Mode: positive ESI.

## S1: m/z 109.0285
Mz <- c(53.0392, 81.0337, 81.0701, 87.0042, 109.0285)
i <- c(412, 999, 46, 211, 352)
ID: The ion is C6H5O2+. Retention 2.3 min.
Ranked candidates: 1,4-benzoquinone, O=C1C=CC(=O)C=C1 as [M+H]+: 0.27; 5-Hydroxymethyl-2-furancarboxaldehyde, O=Cc1ccc(CO)o1 as [M+H-H2O]+: 0.10; 1,2-Benzoquinone, O=C1C=CC=CC1=O as [M+H]+: 0.06; something else: 0.57

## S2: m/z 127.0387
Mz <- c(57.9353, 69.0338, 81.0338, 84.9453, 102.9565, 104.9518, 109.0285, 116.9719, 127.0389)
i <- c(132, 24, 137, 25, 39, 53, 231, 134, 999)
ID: The ion is C6H7O3+. Retention 8.2 min.

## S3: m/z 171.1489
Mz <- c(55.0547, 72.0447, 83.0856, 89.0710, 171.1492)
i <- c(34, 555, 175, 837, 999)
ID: C9H19N2O+; most likely C9H18N2O as [M+H]+. No structure assigned. Retention 10.4 min.
Ranked candidates for C9H18N2O [M+H]+: 3-Cyclohexyl-1,1-dimethylurea, CN(C)C(=O)NC1CCCCC1: 0.28; something else: 0.72

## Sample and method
Instrument: Q Exactive
Preparation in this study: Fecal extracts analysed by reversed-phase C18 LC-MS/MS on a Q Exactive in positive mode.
Run type: medium control
Data set: ONR Primary - Rat - fecal
